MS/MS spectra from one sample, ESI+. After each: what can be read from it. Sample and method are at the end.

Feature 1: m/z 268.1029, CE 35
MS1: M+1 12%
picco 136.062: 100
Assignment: Composition C10H14N5O4+; not identified further. (p = 0.95). Eluted at 3.7 min.
Candidates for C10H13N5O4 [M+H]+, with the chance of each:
- 2-(hydroxymethyl)-5-(2-imino-1H-purin-9-yl)oxolane-3,4-diol, N=c1nc2c(c[nH]1)ncn2C1OC(CO)C(O)C1O, p=11%
- Adenosine, Nc1ncnc2c1ncn2C1OC(CO)C(O)C1O, p=8%
- Nc1nncc2c1ncn2C1OC(CO)C(O)C1O, p=5%
- other, p=76%

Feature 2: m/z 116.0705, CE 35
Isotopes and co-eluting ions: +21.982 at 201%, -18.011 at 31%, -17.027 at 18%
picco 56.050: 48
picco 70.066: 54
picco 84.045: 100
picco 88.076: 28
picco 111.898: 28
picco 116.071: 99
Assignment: Main product ions: 84.045 C4H6NO+, 70.066 C4H8N+, 56.050 C3H6N+. Likely formula C5H9NO2 ([M+H]+, ion C5H10NO2+). (p = 0.91). Eluted at 3.8 min.
Candidates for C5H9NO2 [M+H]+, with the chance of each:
- 2-methoxy-3,4-dihydro-2H-pyrrol-5-ol, COC1CCC(O)=N1, p=23%
- methyl 1-methylaziridine-2-carboxylate, COC(=O)C1CN1C, p=6%
- other, p=71%

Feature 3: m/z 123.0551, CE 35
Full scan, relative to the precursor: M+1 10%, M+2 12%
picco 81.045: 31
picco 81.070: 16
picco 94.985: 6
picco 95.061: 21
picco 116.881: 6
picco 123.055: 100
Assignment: Fragments: 95.061 C5H7N2+, 81.045 C4H5N2+. Composition C6H7N2O+; not identified further. (p = 0.99). Eluted at 4.1 min.
Candidates, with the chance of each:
- 2-Acetylpyrazine, CC(=O)c1cnccn1 as [M+H]+, p=11%
- imidazole propionate, O=C(O)CCc1c[nH]cn1 as [M+H-H2O]+, p=3%
- other, p=86%

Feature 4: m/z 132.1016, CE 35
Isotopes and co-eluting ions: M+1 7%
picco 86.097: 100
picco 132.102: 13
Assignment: Likely formula C6H13NO2 ([M+H]+, ion C6H14NO2+). (p = 0.99). Eluted at 4.4 min.
Candidates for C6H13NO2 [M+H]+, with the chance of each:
- Leucine, CC(C)CC(N)C(=O)O, p=47%
- Isoleucine, CCC(C)C(N)C(=O)O, p=12%
- Norleucine, CCCCC(N)C(=O)O, p=3%
- other, p=38%

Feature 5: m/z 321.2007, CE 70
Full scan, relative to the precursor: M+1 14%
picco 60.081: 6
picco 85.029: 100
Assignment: Ion C14H29N2O6+; neutral C14H28N2O6, RDBE 2; structure open. Eluted at 4.6 min.

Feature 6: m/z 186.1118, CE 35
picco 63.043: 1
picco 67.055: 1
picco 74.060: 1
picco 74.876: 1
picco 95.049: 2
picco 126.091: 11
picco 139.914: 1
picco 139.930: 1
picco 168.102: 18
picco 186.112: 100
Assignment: Likely formula C9H15NO3 ([M+H]+, ion C9H16NO3+). (p = 0.86). Eluted at 4.6 min.
Candidates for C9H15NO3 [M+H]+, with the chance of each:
- Ecgonine, CN1C2CCC1C(C(=O)O)C(O)C2, p=38%
- 2-[(1R,5S)-3-oxa-9-azabicyclo[3.3.1]nonan-7-yl]acetic acid, O=C(O)CC1CC2COCC(C1)N2, p=6%
- other, p=56%

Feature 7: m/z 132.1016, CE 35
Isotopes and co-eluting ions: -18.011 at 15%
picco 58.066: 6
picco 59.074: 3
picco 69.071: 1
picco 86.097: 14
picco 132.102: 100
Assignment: Likely formula C6H13NO2 ([M+H]+, ion C6H14NO2+). (p = 0.90). Eluted at 4.8 min.
Candidates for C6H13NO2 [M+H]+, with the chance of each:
- Alanine betaine, CC(C(=O)[O-])[N+](C)(C)C, p=25%
- Leucine, CC(C)CC(N)C(=O)O, p=6%
- Isoleucine, CCC(C)C(N)C(=O)O, p=6%
- other, p=63%

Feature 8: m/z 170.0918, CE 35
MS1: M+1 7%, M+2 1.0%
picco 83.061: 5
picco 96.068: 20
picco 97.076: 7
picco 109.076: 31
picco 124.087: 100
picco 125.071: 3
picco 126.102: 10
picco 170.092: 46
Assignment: Peaks explained: 126.102 C6H12N3+, 124.087 C6H10N3+, 109.076 C6H9N2+. Likely formula C7H11N3O2 ([M+H]+, ion C7H12N3O2+). Class: Carboxylic acids and derivatives. (p = 0.99). Eluted at 5.1 min.
Candidates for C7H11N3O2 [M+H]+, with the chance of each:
- 3-methylhistidine, Cn1cncc1CC(N)C(=O)O, p=39%
- 1-Methyl-L-histidine, Cn1cnc(CC(N)C(=O)O)c1, p=19%
- other, p=42%

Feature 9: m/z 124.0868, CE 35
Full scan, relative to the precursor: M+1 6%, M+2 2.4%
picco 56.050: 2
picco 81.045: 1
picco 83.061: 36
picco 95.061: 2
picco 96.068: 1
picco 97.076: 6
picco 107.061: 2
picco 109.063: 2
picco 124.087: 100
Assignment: Fragment formulas: 107.061 C6H7N2+, 97.076 C5H9N2+, 95.061 C5H7N2+, 83.061 C4H7N2+, 56.050 C3H6N+. Composition C6H10N3+; not identified further. (p = 1.00). Eluted at 5.2 min.

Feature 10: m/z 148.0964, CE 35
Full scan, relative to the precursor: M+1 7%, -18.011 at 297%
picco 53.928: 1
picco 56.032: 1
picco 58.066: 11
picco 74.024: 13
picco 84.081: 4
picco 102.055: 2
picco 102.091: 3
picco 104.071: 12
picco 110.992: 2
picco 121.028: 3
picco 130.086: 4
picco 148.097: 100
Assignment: Composition C6H14NO3+; not identified further. (p = 1.00). Eluted at 5.3 min.

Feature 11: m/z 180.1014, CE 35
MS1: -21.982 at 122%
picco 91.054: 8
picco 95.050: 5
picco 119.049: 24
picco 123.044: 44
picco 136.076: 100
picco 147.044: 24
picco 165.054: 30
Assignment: Composition C10H14NO2+; not identified further. (p = 1.00). Eluted at 5.4 min.

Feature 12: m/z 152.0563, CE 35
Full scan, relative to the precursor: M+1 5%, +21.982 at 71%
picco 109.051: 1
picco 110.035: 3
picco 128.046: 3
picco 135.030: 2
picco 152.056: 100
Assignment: Composition C5H6N5O+; not identified further. (p = 1.00). Eluted at 5.5 min.

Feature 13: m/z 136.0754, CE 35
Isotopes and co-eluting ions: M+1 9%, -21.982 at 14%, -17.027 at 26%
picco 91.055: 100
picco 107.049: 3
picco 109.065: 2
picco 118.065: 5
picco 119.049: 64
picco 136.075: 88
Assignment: Peaks explained: 119.049 C8H7O+, 118.065 C8H8N+, 91.055 C7H7+. Composition C8H10NO+; not identified further. (p = 1.00). Eluted at 5.6 min.

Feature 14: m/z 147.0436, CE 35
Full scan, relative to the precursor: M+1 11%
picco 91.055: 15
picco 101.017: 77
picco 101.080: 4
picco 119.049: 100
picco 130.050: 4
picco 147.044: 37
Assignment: Composition C9H7O2+; not identified further. (p = 1.00). Eluted at 5.7 min.

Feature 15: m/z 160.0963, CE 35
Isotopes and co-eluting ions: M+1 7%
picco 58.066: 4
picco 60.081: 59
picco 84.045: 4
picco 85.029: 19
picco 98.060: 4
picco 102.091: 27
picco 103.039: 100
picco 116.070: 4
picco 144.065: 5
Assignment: Composition C7H14NO3+; not identified further. (p = 0.99). Eluted at 5.8 min.
Candidates, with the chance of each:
- C[N+](C)(C)CC(O)C(=O)C=O as [M]+ (in silico), p=22%
- 3-Dehydrocarnitine, C[N+](C)(C)CC(=O)CC(=O)O as [M+H]+, p=3%
- other, p=75%

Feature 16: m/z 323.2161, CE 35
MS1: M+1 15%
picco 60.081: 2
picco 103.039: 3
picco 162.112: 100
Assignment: Composition C14H31N2O6+; not identified further. (p = 1.00). Eluted at 6.1 min.

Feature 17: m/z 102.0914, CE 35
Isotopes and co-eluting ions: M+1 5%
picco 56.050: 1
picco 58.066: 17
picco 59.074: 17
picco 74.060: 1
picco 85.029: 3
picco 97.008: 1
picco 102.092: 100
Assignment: Composition C5H12NO+; not identified further. (p = 0.97). Eluted at 6.1 min.

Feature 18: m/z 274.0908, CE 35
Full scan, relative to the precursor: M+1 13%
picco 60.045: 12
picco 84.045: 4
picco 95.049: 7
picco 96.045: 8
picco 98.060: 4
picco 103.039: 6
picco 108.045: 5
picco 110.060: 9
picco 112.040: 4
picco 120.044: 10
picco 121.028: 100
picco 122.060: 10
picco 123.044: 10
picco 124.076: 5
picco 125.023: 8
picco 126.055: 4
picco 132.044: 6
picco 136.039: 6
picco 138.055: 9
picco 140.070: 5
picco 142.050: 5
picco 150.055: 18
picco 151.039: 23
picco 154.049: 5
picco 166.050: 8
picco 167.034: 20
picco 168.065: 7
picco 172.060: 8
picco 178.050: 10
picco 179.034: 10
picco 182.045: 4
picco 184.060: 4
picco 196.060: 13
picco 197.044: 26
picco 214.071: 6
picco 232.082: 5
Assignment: Fragments: 197.044 C9H9O5+, 167.034 C8H7O4+, 151.039 C8H7O3+, 121.028 C7H5O2+. Likely formula C11H19NO9 ([M+H-2H2O]+, ion C11H16NO7+). (p = 0.91). Eluted at 6.2 min.
Candidates, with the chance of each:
- N-acetylneuraminate, CC(=O)NC1C(O)CC(O)(C(=O)O)OC1C(O)C(O)CO as [M+H-2H2O]+, p=30%
- 5-N-Acetyl-2-deoxy-2,3-didehydro-neuraminic acid, CC(=O)NC1C(O)C=C(C(=O)O)OC1C(O)C(O)CO as [M+H-H2O]+, p=21%
- N-acetyl-2,7-anhydro-alpha-neuraminic acid, CC(=O)NC1C(O)CC2(C(=O)O)OC(C(O)CO)C1O2 as [M+H-H2O]+, p=4%
- CC(=O)NC1C2CC(O)(OC1C(O)C(O)CO)C(=O)O2 as [M+H-H2O]+, p=4%
- other, p=41%

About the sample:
Organism or sample type: Mus musculus
Acquired on: Thermo Q Exactive Orbitrap
Preparation in this study: Tissue homogenized in cold 80% methanol, dried, reconstituted in 50% acetonitrile; HILIC (ZIC-pHILIC) on Vanquish UHPLC with Q Exactive, polarity switching, 13C-glucose tracing.
Genotype: Akita (diabetic dam)
Method: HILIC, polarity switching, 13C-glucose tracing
Material: placenta
Sample: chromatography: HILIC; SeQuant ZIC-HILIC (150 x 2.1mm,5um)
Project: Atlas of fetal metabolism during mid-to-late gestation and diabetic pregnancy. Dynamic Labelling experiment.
